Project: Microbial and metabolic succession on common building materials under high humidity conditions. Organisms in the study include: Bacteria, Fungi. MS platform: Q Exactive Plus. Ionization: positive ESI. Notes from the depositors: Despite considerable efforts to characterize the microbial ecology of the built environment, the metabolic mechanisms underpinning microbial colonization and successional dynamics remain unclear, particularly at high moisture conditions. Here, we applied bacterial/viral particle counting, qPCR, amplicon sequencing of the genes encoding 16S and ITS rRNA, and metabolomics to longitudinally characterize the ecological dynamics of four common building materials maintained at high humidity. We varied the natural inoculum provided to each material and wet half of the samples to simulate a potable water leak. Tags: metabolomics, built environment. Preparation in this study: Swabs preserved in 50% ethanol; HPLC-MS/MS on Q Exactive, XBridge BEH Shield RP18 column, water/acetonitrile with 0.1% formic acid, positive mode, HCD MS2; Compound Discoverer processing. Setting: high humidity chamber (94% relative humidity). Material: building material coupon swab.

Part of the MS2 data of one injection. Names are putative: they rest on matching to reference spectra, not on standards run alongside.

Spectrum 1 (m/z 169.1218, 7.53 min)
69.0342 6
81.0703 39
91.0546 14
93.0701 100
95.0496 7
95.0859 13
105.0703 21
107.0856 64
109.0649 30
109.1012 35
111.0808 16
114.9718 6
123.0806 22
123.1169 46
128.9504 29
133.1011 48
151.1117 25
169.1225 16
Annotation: Composition C10H17O2+; not identified further. (p = 0.92).
Assigned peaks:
m/z 69.0342 C4H5O+
m/z 81.0703 C6H9+
m/z 91.0546 C7H7+
m/z 93.0701 C7H9+
m/z 95.0496 C6H7O+
m/z 95.0859 C7H11+
m/z 105.0703 C8H9+
m/z 107.0856 C8H11+
m/z 109.0649 C7H9O+
m/z 109.1012 C8H13+
m/z 111.0808 C7H11O+
m/z 123.0806 C8H11O+
m/z 123.1169 C9H15+
m/z 133.1011 C10H13+
m/z 151.1117 C10H15O+
m/z 169.1225 precursor

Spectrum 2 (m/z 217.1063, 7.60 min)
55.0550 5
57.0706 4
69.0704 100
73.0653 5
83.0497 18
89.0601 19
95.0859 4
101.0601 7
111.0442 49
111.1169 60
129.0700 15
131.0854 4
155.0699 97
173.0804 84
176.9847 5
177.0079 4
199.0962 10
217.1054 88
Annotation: No confident match or formula.

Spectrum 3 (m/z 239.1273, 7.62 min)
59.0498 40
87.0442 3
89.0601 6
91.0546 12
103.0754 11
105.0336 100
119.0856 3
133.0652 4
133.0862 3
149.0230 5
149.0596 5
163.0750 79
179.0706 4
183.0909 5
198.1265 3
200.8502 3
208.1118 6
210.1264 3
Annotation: Likely formula C13H18O4 ([M+H]+, ion C13H19O4+). (p = 0.98).
Assigned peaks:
m/z 59.0498 C3H7O+
m/z 89.0601 C4H9O2+
m/z 91.0546 C7H7+
m/z 103.0754 C5H11O2+
m/z 105.0336 C7H5O+
m/z 149.0596 C9H9O2+
m/z 163.0750 C10H11O2+
Chance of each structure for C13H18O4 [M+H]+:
2-[2-(2-methoxyethoxy)ethoxy]-1-phenylethanone, COCCOCCOCC(=O)c1ccccc1: 0.14
1-(2-hydroxypropoxy)propan-2-yl benzoate, CC(O)COCC(C)OC(=O)c1ccccc1: 0.09
something else: 0.77

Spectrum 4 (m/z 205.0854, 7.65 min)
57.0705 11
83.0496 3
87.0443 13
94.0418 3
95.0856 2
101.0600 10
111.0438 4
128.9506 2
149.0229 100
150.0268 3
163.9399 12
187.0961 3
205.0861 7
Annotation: Composition C12H13O3+; not identified further. (p = 1.00).
Assigned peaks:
m/z 57.0705 C4H9+
m/z 87.0443 C4H7O2+
m/z 101.0600 C5H9O2+
m/z 111.0438 C6H7O2+
m/z 149.0229 C8H5O3+
m/z 205.0861 precursor

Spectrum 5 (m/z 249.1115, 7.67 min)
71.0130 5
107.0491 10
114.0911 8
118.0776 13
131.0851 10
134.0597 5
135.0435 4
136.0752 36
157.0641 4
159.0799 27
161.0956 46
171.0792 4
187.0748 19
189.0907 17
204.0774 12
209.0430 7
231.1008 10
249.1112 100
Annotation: Composition C14H17O4+; not identified further. (p = 1.00).
Assigned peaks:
m/z 71.0130 C3H3O2+
m/z 107.0491 C7H7O+
m/z 118.0776 C9H10+•
m/z 131.0851 C10H11+
m/z 135.0435 C8H7O2+
m/z 157.0641 C11H9O+
m/z 159.0799 C11H11O+
m/z 161.0956 C11H13O+
m/z 187.0748 C12H11O2+
m/z 189.0907 C12H13O2+
m/z 204.0774 C12H12O3+•
m/z 231.1008 C14H15O3+
m/z 249.1112 precursor

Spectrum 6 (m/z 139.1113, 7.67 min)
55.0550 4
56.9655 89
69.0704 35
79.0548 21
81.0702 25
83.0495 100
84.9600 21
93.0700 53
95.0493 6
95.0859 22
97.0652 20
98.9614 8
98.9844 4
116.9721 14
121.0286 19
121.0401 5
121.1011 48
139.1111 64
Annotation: Composition C9H15O+; not identified further. (p = 1.00).
Assigned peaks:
m/z 55.0550 C4H7+
m/z 69.0704 C5H9+
m/z 79.0548 C6H7+
m/z 81.0702 C6H9+
m/z 83.0495 C5H7O+
m/z 93.0700 C7H9+
m/z 95.0493 C6H7O+
m/z 95.0859 C7H11+
m/z 97.0652 C6H9O+
m/z 121.1011 C9H13+
m/z 139.1111 precursor

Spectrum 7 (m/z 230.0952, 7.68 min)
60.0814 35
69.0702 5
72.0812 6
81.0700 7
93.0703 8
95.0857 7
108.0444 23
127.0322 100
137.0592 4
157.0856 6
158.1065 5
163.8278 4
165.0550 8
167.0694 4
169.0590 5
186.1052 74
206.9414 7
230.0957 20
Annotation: Composition C9H16N3O2S+; not identified further. (p = 1.00).
Assigned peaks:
m/z 60.0814 C3H10N+
m/z 69.0702 C5H9+
m/z 72.0812 C4H10N+
m/z 81.0700 C6H9+
m/z 93.0703 C7H9+
m/z 95.0857 C7H11+
m/z 108.0444 C6H6NO+
m/z 127.0322 C5H7N2S+
m/z 137.0592 C8H9O2+
m/z 186.1052 C8H16N3S+
m/z 230.0957 precursor

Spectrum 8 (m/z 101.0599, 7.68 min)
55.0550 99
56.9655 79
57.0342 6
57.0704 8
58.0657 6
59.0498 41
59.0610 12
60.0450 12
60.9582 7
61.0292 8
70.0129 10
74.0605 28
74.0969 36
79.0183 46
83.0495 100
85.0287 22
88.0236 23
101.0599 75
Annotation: Likely formula C5H8O2 ([M+H]+, ion C5H9O2+). (p = 0.97).
Assigned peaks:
m/z 55.0550 C4H7+
m/z 57.0342 C3H5O+
m/z 57.0704 C4H9+
m/z 59.0498 C3H7O+
m/z 61.0292 C2H5O2+
m/z 83.0495 C5H7O+
m/z 85.0287 C4H5O2+
m/z 101.0599 precursor
Chance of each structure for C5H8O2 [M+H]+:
Acetylacetone, CC(=O)CC(C)=O: 0.35
4-Oxopentanal, CC(=O)CCC=O: 0.10
Glutaraldehyde, O=CCCCC=O: 0.09
something else: 0.46

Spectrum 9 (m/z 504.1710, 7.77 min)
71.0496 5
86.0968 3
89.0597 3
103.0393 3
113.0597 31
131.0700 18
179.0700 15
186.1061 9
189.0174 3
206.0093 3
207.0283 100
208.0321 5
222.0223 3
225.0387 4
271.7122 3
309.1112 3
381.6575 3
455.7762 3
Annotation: No annotation.

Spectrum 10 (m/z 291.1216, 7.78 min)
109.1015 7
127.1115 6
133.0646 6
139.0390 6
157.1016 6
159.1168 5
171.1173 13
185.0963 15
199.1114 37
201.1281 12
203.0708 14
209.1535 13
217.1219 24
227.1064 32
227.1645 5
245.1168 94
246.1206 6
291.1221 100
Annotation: Formula C16H18O5 ([M+H]+), rings plus double bonds: 8. No structure assigned.
Assigned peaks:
m/z 109.1015 C8H13+
m/z 127.1115 C8H15O+
m/z 133.0646 C9H9O+
m/z 139.0390 C7H7O3+
m/z 157.1016 C12H13+
m/z 159.1168 C12H15+
m/z 171.1173 C13H15+
m/z 185.0963 C13H13O+
m/z 199.1114 C14H15O+
m/z 201.1281 C14H17O+
m/z 203.0708 C12H11O3+
m/z 217.1219 C14H17O2+
m/z 227.1064 C15H15O2+
m/z 245.1168 C15H17O3+
m/z 291.1221 precursor

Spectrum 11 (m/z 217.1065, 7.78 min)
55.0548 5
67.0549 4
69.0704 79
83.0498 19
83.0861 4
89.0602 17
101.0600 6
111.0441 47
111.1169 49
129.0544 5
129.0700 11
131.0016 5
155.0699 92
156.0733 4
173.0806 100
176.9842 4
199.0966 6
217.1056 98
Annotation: Composition C10H17O5+; not identified further. (p = 0.93).
Assigned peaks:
m/z 55.0548 C4H7+
m/z 69.0704 C5H9+
m/z 83.0498 C5H7O+
m/z 89.0602 C4H9O2+
m/z 101.0600 C5H9O2+
m/z 111.0441 C6H7O2+
m/z 111.1169 C8H15+
m/z 129.0544 C6H9O3+
m/z 155.0699 C8H11O3+
m/z 173.0806 C8H13O4+
m/z 199.0966 C10H15O4+
m/z 217.1056 precursor

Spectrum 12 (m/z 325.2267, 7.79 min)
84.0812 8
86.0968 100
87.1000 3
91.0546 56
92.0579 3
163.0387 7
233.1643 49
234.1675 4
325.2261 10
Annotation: Denatonium, C21H29N2O, [M]+, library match (level 2). SMILES CC[N+](CC)(CC(=O)Nc1c(C)cccc1C)Cc1ccccc1.
Assigned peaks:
m/z 84.0812 C5H10N+
m/z 86.0968 C5H12N+
m/z 91.0546 C7H7+ benzyl/tropylium
m/z 233.1643 C14H21N2O+
m/z 325.2261 precursor

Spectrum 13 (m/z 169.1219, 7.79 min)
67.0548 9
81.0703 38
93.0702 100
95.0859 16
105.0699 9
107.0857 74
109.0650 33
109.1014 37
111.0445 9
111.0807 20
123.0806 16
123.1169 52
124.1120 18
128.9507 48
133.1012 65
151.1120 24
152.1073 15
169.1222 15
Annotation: Likely formula C10H16O2 ([M+H]+, ion C10H17O2+). (p = 0.93).
Assigned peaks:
m/z 67.0548 C5H7+
m/z 81.0703 C6H9+
m/z 93.0702 C7H9+
m/z 95.0859 C7H11+
m/z 105.0699 C8H9+
m/z 107.0857 C8H11+
m/z 109.0650 C7H9O+
m/z 109.1014 C8H13+
m/z 111.0445 C6H7O2+
m/z 111.0807 C7H11O+
m/z 123.0806 C8H11O+
m/z 123.1169 C9H15+
m/z 133.1012 C10H13+
m/z 151.1120 C10H15O+
m/z 169.1222 precursor

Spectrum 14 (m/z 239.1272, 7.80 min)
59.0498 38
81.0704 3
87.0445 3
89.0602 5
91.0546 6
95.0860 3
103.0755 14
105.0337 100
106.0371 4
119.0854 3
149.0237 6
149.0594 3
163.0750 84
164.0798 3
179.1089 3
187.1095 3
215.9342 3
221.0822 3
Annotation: Likely formula C13H18O4 ([M+H]+, ion C13H19O4+). (p = 0.99).
Assigned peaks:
m/z 59.0498 C3H7O+
m/z 89.0602 C4H9O2+
m/z 91.0546 C7H7+
m/z 103.0755 C5H11O2+
m/z 105.0337 C7H5O+
m/z 163.0750 C10H11O2+
Chance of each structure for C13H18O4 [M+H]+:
2-[2-(2-methoxyethoxy)ethoxy]-1-phenylethanone, COCCOCCOCC(=O)c1ccccc1: 0.14
1-(2-hydroxypropoxy)propan-2-yl benzoate, CC(O)COCC(C)OC(=O)c1ccccc1: 0.09
something else: 0.77

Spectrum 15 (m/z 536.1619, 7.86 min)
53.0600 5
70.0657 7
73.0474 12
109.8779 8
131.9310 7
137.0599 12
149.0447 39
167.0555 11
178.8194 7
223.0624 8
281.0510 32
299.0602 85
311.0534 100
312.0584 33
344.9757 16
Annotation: No annotation.

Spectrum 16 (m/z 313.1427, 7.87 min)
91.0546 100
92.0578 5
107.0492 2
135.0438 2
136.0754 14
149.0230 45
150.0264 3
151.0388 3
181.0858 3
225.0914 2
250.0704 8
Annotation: Benzyl butyl phthalate, CCCCOC(=O)c1ccccc1C(=O)OCc1ccccc1 or a close isomer (C19H20O4, [M+H]+). (p = 0.96).
Assigned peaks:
m/z 91.0546 C7H7+
m/z 149.0230 C8H5O3+
Chance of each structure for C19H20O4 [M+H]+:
Benzyl butyl phthalate, CCCCOC(=O)c1ccccc1C(=O)OCc1ccccc1: 0.47
something else: 0.53

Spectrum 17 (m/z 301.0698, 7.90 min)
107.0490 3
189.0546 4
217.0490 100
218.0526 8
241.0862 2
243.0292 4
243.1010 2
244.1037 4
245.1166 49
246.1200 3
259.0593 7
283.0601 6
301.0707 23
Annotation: Composition C16H13O6+; not identified further. (p = 0.99).
Assigned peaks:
m/z 217.0490 C12H9O4+
m/z 259.0593 C14H11O5+
m/z 283.0601 C16H11O5+
m/z 301.0707 precursor

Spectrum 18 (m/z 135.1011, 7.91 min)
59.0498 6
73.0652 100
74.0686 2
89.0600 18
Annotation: Composition C6H15O3+; not identified further. Likely class: Organooxygen compounds. (p = 1.00).
Assigned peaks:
m/z 59.0498 C3H7O+
m/z 73.0652 C4H9O+
m/z 89.0600 C4H9O2+

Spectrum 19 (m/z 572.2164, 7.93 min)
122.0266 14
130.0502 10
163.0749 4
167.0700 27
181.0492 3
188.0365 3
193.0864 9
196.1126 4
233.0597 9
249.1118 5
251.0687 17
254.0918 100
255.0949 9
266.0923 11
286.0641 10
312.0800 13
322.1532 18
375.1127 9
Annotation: Not annotated.

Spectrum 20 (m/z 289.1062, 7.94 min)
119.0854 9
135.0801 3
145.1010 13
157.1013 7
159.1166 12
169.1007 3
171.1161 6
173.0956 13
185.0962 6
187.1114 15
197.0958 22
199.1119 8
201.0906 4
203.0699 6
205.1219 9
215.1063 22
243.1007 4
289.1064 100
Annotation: Best ion formula, uncertain: C16H17O5+. (p = 0.79).
Assigned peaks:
m/z 119.0854 C9H11+
m/z 135.0801 C9H11O+
m/z 145.1010 C11H13+
m/z 157.1013 C12H13+
m/z 159.1166 C12H15+
m/z 169.1007 C13H13+
m/z 171.1161 C13H15+
m/z 173.0956 C12H13O+
m/z 185.0962 C13H13O+
m/z 187.1114 C13H15O+
m/z 197.0958 C14H13O+
m/z 199.1119 C14H15O+
m/z 201.0906 C13H13O2+
m/z 203.0699 C12H11O3+
m/z 205.1219 C13H17O2+
m/z 215.1063 C14H15O2+
m/z 243.1007 C15H15O3+
m/z 289.1064 precursor

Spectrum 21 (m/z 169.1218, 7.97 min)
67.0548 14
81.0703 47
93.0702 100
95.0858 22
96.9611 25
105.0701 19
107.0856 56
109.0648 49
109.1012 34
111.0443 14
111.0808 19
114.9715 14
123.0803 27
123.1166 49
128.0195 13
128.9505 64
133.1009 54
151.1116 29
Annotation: Likely formula C10H16O2 ([M+H]+, ion C10H17O2+). (p = 0.96).
Assigned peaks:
m/z 67.0548 C5H7+
m/z 81.0703 C6H9+
m/z 93.0702 C7H9+
m/z 95.0858 C7H11+
m/z 105.0701 C8H9+
m/z 107.0856 C8H11+
m/z 109.0648 C7H9O+
m/z 109.1012 C8H13+
m/z 111.0443 C6H7O2+
m/z 111.0808 C7H11O+
m/z 123.0803 C8H11O+
m/z 123.1166 C9H15+
m/z 133.1009 C10H13+
m/z 151.1116 C10H15O+

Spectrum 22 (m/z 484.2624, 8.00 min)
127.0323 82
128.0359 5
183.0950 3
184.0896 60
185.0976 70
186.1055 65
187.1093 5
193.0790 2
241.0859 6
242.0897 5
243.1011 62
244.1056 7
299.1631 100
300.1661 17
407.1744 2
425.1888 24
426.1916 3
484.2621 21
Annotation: Not annotated.

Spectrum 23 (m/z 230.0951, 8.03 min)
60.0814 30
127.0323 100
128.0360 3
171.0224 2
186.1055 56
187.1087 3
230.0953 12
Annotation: Composition C9H16N3O2S+; not identified further. Likely class: Carboxylic acids and derivatives. (p = 1.00).
Assigned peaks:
m/z 60.0814 C3H10N+
m/z 127.0323 C5H7N2S+
m/z 186.1055 C8H16N3S+
m/z 230.0953 precursor

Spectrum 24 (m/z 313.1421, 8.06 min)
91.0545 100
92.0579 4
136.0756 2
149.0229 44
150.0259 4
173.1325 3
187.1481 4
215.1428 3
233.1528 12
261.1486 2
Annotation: Composition C19H21O4+; not identified further. (p = 1.00).
Assigned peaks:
m/z 91.0545 C7H7+
m/z 149.0229 C8H5O3+

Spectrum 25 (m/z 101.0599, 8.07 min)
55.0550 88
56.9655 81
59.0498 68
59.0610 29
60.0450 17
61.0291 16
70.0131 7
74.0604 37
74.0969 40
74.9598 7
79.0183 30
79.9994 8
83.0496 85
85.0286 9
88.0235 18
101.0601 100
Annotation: Likely formula C5H8O2 ([M+H]+, ion C5H9O2+). (p = 0.95).
Assigned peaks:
m/z 55.0550 C4H7+
m/z 59.0498 C3H7O+
m/z 61.0291 C2H5O2+
m/z 83.0496 C5H7O+
m/z 85.0286 C4H5O2+
m/z 101.0601 precursor
Chance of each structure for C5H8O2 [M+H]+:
Acetylacetone, CC(=O)CC(C)=O: 0.21
Gamma-Valerolactone, CC1CCC(=O)O1: 0.04
3,3-Dimethylacrylic acid, CC(C)=CC(=O)O: 0.04
Glutaraldehyde, O=CCCCC=O: 0.04
Tiglic acid, CC=C(C)C(=O)O: 0.03
something else: 0.64

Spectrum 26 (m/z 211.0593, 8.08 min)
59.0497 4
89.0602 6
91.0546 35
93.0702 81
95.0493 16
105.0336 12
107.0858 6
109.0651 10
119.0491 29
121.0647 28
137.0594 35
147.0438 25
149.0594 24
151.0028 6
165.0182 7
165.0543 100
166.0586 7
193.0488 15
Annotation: Likely formula C10H10O5 ([M+H]+, ion C10H11O5+). (p = 0.97).
Assigned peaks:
m/z 91.0546 C7H7+
m/z 93.0702 C7H9+
m/z 95.0493 C6H7O+
m/z 105.0336 C7H5O+
m/z 109.0651 C7H9O+
m/z 119.0491 C8H7O+
m/z 121.0647 C8H9O+
m/z 137.0594 C8H9O2+
m/z 147.0438 C9H7O2+
m/z 149.0594 C9H9O2+
m/z 165.0182 C8H5O4+
m/z 165.0543 C9H9O3+
m/z 193.0488 C10H9O4+

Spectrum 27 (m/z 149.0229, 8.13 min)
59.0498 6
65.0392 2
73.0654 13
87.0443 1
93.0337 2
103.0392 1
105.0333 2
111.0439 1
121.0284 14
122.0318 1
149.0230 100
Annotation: Composition C8H5O3+; not identified further. (p = 1.00).
Assigned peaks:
m/z 65.0392 C5H5+
m/z 93.0337 C6H5O+
m/z 105.0333 C7H5O+
m/z 121.0284 C7H5O2+
m/z 149.0230 precursor

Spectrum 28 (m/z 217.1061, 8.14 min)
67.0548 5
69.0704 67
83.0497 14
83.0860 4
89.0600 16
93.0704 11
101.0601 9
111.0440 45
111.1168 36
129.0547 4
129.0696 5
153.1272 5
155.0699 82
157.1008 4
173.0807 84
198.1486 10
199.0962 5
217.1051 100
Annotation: No confident match or formula.

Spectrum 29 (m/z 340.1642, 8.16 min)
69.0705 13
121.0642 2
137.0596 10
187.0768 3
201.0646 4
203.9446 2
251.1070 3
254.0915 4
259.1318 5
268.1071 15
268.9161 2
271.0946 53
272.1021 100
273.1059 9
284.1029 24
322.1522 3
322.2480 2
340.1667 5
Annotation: Likely formula C19H21N3O3 ([M+H]+, ion C19H22N3O3+). (p = 0.87).
Assigned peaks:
m/z 69.0705 C5H9+
m/z 137.0596 C8H9O2+
m/z 254.0915 C14H12N3O2+
m/z 268.1071 C15H14N3O2+
m/z 271.0946 C14H13N3O3+•
m/z 272.1021 C14H14N3O3+
m/z 284.1029 C15H14N3O3+
m/z 340.1667 precursor
